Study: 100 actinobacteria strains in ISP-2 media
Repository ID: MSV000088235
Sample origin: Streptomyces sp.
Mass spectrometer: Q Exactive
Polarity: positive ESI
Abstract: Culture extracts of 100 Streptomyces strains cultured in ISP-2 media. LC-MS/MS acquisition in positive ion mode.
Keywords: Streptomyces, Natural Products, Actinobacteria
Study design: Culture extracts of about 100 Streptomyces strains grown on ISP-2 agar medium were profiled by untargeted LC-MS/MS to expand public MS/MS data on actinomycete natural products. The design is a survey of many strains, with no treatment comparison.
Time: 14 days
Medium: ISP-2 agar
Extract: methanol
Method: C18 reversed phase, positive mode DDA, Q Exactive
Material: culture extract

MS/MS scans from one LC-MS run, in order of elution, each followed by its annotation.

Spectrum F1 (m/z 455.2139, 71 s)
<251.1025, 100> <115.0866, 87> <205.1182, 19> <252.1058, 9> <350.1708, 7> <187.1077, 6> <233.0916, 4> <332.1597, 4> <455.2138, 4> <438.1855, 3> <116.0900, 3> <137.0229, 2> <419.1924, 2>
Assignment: Likely formula C20H30N4O8 ([M+H]+, ion C20H31N4O8+). Likely class: Carboxylic acids and derivatives.
Candidates for C20H30N4O8 [M+H]+, with the chance of each: 0.19 CC(=O)N(O)CCCCC(NC(=O)C(CCCN)NC(=O)c1cccc(O)c1O)C(=O)O (in silico); 0.81 none of these
Annotated peaks: 455.2138: C20H31N4O8+ precursor; 350.1708: C17H24N3O5+; 332.1597: C17H22N3O4+; 251.1025: C12H15N2O4+; 233.0916: C12H13N2O3+; 205.1182: C8H17N2O4+; 187.1077: C8H15N2O3+; 115.0866: C5H11N2O+

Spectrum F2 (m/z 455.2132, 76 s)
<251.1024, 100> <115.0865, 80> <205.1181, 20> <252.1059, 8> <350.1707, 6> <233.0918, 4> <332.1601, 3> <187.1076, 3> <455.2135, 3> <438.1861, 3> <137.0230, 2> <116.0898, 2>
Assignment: Likely formula C20H30N4O8 ([M+H]+, ion C20H31N4O8+). Likely class: Carboxylic acids and derivatives.
Candidates for C20H30N4O8 [M+H]+, with the chance of each: 0.19 CC(=O)N(O)CCCCC(NC(=O)C(CCCN)NC(=O)c1cccc(O)c1O)C(=O)O (in silico); 0.81 none of these
Annotated peaks: 455.2135: C20H31N4O8+ precursor; 350.1707: C17H24N3O5+; 251.1024: C12H15N2O4+; 205.1181: C8H17N2O4+; 115.0865: C5H11N2O+

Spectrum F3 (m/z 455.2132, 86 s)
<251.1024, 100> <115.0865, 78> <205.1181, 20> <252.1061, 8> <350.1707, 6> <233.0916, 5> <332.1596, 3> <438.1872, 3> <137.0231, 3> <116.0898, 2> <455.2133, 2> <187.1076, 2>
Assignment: Likely formula C20H30N4O8 ([M+H]+, ion C20H31N4O8+). Likely class: Carboxylic acids and derivatives.
Candidates for C20H30N4O8 [M+H]+, with the chance of each: 0.19 CC(=O)N(O)CCCCC(NC(=O)C(CCCN)NC(=O)c1cccc(O)c1O)C(=O)O (in silico); 0.81 none of these
Annotated peaks: 455.2133: C20H31N4O8+ precursor; 350.1707: C17H24N3O5+; 251.1024: C12H15N2O4+; 233.0916: C12H13N2O3+; 205.1181: C8H17N2O4+; 115.0865: C5H11N2O+

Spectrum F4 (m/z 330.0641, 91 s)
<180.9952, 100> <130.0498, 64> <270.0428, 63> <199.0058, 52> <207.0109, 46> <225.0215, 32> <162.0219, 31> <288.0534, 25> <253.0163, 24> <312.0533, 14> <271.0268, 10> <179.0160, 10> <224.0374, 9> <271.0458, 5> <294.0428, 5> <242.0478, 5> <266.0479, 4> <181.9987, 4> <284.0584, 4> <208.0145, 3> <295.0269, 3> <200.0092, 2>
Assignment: Likely formula C13H15NO7S ([M+H]+, ion C13H16NO7S+). Likely class: Carboxylic acids and derivatives.
Annotated peaks: 312.0533: C13H14NO6S+ (loss of H2O); 294.0428: C13H12NO5S+ (loss of 2 H2O); 288.0534: C11H14NO6S+ (loss of C2H2O); 271.0268: C11H11O6S+ (loss of C2H5NO); 270.0428: C11H12NO5S+ (loss of C2H4O2); 266.0479: C12H12NO4S+ (loss of CH2O2 + H2O); 253.0163: C11H9O5S+ (loss of C2H7NO2); 242.0478: C10H12NO4S+ (loss of C3H4O3); 225.0215: C10H9O4S+; 224.0374: C10H10NO3S+; 207.0109: C10H7O3S+; 199.0058: C8H7O4S+; 180.9952: C8H5O3S+; 179.0160: C9H7O2S+; 162.0219: C5H8NO3S+; 130.0498: C5H8NO3+

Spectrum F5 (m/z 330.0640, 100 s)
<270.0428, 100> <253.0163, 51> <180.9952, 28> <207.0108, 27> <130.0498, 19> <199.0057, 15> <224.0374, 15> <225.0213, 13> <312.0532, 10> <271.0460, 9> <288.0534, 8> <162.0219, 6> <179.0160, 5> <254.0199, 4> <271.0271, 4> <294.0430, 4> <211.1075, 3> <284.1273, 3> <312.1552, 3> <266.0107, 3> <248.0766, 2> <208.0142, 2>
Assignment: Likely formula C13H15NO7S ([M+H]+, ion C13H16NO7S+). Likely class: Carboxylic acids and derivatives.
Annotated peaks: 312.0532: C13H14NO6S+ (loss of H2O); 288.0534: C11H14NO6S+ (loss of C2H2O); 270.0428: C11H12NO5S+ (loss of C2H4O2); 253.0163: C11H9O5S+ (loss of C2H7NO2); 225.0213: C10H9O4S+; 224.0374: C10H10NO3S+; 207.0108: C10H7O3S+; 199.0057: C8H7O4S+; 180.9952: C8H5O3S+; 179.0160: C9H7O2S+; 162.0219: C5H8NO3S+; 130.0498: C5H8NO3+

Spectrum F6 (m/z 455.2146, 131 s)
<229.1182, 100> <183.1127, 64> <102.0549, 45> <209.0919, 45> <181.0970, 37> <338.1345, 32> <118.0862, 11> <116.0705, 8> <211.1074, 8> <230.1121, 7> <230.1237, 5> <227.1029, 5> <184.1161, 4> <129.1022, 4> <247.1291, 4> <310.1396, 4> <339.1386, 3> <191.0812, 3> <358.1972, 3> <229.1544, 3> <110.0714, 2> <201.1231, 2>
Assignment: The ion is C20H31N4O8+.
Annotated peaks: 338.1345: C15H20N3O6+; 229.1182: C10H17N2O4+; 227.1029: C10H15N2O4+; 211.1074: C10H15N2O3+; 209.0919: C10H13N2O3+; 183.1127: C9H15N2O2+; 181.0970: C9H13N2O2+; 129.1022: C6H13N2O+; 118.0862: C5H12NO2+; 116.0705: C5H10NO2+; 102.0549: C4H8NO2+

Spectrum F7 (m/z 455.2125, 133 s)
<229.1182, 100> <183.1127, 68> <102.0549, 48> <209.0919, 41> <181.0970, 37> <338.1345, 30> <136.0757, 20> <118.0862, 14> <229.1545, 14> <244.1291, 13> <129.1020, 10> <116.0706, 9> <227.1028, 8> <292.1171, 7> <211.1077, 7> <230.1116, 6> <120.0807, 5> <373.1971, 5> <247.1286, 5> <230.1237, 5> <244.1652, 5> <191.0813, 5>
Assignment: The ion is C20H31N4O8+.
Annotated peaks: 373.1971: C17H29N2O7+ (loss of C3H2N2O); 338.1345: C15H20N3O6+; 292.1171: C15H18NO5+; 247.1286: C10H19N2O5+; 244.1652: C11H22N3O3+; 244.1291: C10H18N3O4+; 229.1545: C11H21N2O3+; 229.1182: C10H17N2O4+; 227.1028: C10H15N2O4+; 211.1077: C10H15N2O3+; 209.0919: C10H13N2O3+; 191.0813: C10H11N2O2+; 183.1127: C9H15N2O2+; 181.0970: C9H13N2O2+; 136.0757: C8H10NO+; 129.1020: C6H13N2O+; 120.0807: C8H10N+; 118.0862: C5H12NO2+; 116.0706: C5H10NO2+; 102.0549: C4H8NO2+

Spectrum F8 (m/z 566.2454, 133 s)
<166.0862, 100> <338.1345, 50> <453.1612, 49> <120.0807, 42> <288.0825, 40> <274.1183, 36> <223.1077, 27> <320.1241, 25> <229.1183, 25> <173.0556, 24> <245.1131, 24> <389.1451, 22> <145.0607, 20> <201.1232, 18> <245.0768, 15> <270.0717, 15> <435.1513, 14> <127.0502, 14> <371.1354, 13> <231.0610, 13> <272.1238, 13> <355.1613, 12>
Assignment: Likely formula C25H35N5O10 ([M+H]+, ion C25H36N5O10+). Likely class: Polypeptides.
Annotated peaks: 453.1612: C19H25N4O9+; 435.1513: C19H23N4O8+; 338.1345: C15H20N3O6+; 320.1241: C15H18N3O5+; 288.0825: C10H14N3O7+; 274.1183: C14H16N3O3+; 272.1238: C11H18N3O5+; 270.0717: C10H12N3O6+; 245.1131: C10H17N2O5+; 245.0768: C9H13N2O6+; 231.0610: C8H11N2O6+; 229.1183: C10H17N2O4+; 223.1077: C11H15N2O3+; 201.1232: C9H17N2O3+; 173.0556: C6H9N2O4+; 166.0862: C9H12NO2+; 145.0607: C5H9N2O3+; 127.0502: C5H7N2O2+; 120.0807: C8H10N+

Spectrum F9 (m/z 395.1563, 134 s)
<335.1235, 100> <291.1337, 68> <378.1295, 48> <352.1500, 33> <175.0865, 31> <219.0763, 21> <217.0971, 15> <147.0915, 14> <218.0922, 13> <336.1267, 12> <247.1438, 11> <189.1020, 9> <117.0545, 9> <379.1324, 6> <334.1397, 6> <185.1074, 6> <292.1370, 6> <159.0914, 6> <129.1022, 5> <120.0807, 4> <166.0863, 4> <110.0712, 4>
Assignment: The ion is C17H23N4O7+.
Annotated peaks: 378.1295: C17H20N3O7+ (loss of NH3); 352.1500: C16H22N3O6+ (loss of HNCO); 335.1235: C16H19N2O6+ (loss of CH4N2O); 334.1397: C16H20N3O5+ (loss of CH3NO2); 291.1337: C15H19N2O4+; 247.1438: C14H19N2O2+; 219.0763: C11H11N2O3+; 218.0922: C11H12N3O2+; 217.0971: C12H13N2O2+; 189.1020: C11H13N2O+; 185.1074: C12H13N2+; 175.0865: C10H11N2O+; 166.0863: C9H12NO2+; 159.0914: C10H11N2+; 147.0915: C9H11N2+; 129.1022: C6H13N2O+; 120.0807: C8H10N+; 117.0545: C5H9O3+

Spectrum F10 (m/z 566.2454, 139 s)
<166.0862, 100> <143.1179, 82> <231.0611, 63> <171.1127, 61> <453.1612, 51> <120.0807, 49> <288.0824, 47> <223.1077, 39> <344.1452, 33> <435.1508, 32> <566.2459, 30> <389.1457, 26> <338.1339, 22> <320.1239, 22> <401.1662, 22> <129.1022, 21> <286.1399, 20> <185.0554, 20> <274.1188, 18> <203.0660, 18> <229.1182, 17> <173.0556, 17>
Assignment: Likely formula C25H35N5O10 ([M+H]+, ion C25H36N5O10+). Likely class: Polypeptides.
Annotated peaks: 566.2459: C25H36N5O10+ precursor; 453.1612: C19H25N4O9+; 435.1508: C19H23N4O8+; 401.1662: C16H25N4O8+; 344.1452: C14H22N3O7+; 338.1339: C15H20N3O6+; 320.1239: C15H18N3O5+; 288.0824: C10H14N3O7+; 286.1399: C12H20N3O5+; 274.1188: C14H16N3O3+; 231.0611: C8H11N2O6+; 229.1182: C10H17N2O4+; 223.1077: C11H15N2O3+; 203.0660: C7H11N2O5+; 185.0554: C7H9N2O4+; 173.0556: C6H9N2O4+; 171.1127: C8H15N2O2+; 166.0862: C9H12NO2+; 143.1179: C7H15N2O+; 129.1022: C6H13N2O+; 120.0807: C8H10N+

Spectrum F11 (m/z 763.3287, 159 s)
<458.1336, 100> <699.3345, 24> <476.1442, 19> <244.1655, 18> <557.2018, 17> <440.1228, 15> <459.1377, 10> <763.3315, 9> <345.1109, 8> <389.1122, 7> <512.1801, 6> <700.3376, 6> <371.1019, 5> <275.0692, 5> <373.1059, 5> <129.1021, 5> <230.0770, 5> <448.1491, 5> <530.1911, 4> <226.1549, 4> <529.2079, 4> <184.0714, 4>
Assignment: Not annotated.

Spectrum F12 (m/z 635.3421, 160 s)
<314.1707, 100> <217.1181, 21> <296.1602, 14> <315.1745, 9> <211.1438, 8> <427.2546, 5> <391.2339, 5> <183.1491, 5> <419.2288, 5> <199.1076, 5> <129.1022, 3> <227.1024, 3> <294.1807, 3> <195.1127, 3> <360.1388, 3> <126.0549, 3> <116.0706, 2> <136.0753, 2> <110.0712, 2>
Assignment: Likely formula C30H46N6O9 ([M+H]+, ion C30H47N6O9+). Likely class: Polypeptides.
Candidates for C30H46N6O9 [M+H]+, with the chance of each: 0.13 CC(C)CC(NC(=O)C1CCCN1C(=O)C1CCC(=O)N1)C(=O)N1CCCC1C(=O)N1CCCC1C(=O)NC(C(=O)O)C(C)O (in silico); 0.03 CCC(C)C(NC(=O)C1CCCN1C(=O)C1CCC(=O)N1)C(=O)N1CCCC1C(=O)N1CCCC1C(=O)NC(C(=O)O)C(C)O (in silico); 0.84 none of these
Annotated peaks: 427.2546: C20H35N4O6+; 314.1707: C14H24N3O5+; 296.1602: C14H22N3O4+; 217.1181: C9H17N2O4+; 211.1438: C11H19N2O2+; 199.1076: C9H15N2O3+; 183.1491: C10H19N2O+
